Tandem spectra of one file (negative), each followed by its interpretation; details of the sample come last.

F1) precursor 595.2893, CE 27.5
61.9868 (14), 78.9576 (540), 96.9682 (109), 150.9792 (9), 152.9427 (9), 152.9947 (885), 153.0394 (9), 171.0057 (27), 223.0008 (108, C6H8O7P-), 241.0116 (244, C6H10O8P-), 259.0232 (15), 279.2329 (695, C18H31O2-), 280.2370 (18), 315.0488 (153, C9H16O10P-), 333.0579 (11), 595.2894 (999, C27H48O12P- (precursor))
Result: Lipid: LPI 18:2 (C27H49O12P, [M-H]-). Double-bond position and branching are not determined.

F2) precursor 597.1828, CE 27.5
87.0073 (266), 111.0074 (146), 122.0360 (101, C5H4N3O-), 123.0075 (78), 149.0232 (226), 150.0311 (902, C6H4N3O2-), 164.0470 (120), 165.0546 (999), 173.0080 (93, C5F3N4-), 180.0423 (92), 181.0496 (76), 194.0579 (72), 195.0655 (381), 262.0483 (71), 264.0641 (71), 277.0717 (145, C13H8F3N4-), 337.0929 (298, C15H12F3N4O2-), 369.1355 (88, C22H17N4O2-), 461.1461 (289), 533.1666 (88, C26H20F3N8O2-), 579.1728 (177, C27H22F3N8O4-), 597.1827 (981, C27H24F3N8O5- (precursor))
Result: Ion C27H24F3N8O5-; neutral C27H25F3N8O5, RDBE 18; structure open.

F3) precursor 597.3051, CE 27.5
75.0073 (16), 78.9576 (582), 80.9154 (22), 84.9498 (20), 87.0073 (18), 96.9681 (101), 138.8163 (10), 150.9784 (14), 151.8853 (10), 152.9947 (923), 171.0054 (37), 194.9395 (13), 223.0010 (102, C6H8O7P-), 241.0117 (251, C6H10O8P-), 259.0219 (16), 259.0972 (15), 279.2330 (13), 281.2487 (731, C18H33O2-), 282.2509 (12), 315.0485 (131, C9H16O10P-), 333.0597 (20), 597.3050 (999, C27H50O12P- (precursor))
Result: Fragments are those of a lysophosphatidylinositol. Mass fits LPI 18:1, C27H51O12P, as [M-H]-. Double-bond position and branching are not determined.

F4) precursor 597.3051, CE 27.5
61.9869 (13), 78.9576 (490), 82.9527 (20), 88.9865 (16), 96.9682 (95), 98.9217 (10), 150.9791 (15), 152.9947 (862), 153.9983 (9), 171.0055 (19), 194.9388 (9), 223.0010 (98, C6H8O7P-), 240.9874 (12), 241.0116 (234, C6H10O8P-), 281.2486 (708, C18H33O2-), 282.2516 (26), 315.0487 (136, C9H16O10P-), 333.0593 (11), 597.3051 (999, C27H50O12P- (precursor))
Result: Lipid: LPI 18:1 (C27H51O12P, [M-H]-).

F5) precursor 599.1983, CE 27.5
59.0124 (23), 71.0123 (10), 85.0280 (76), 87.0073 (13), 93.0332 (23), 96.9586 (12), 111.0437 (14), 127.0387 (15), 173.0443 (11), 191.0554 (999, C7H11O6-), 191.1222 (10), 192.0589 (20), 360.1352 (26), 374.1519 (12), 388.1672 (13), 432.1578 (32)
Result: The ion is C27H35O15-.

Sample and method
Species named by the depositors: Ginkgo biloba
Acquired on: Q Exactive
Project: Reference metabolome of Ginkgo biloba, several tissues, redundant spectra removed
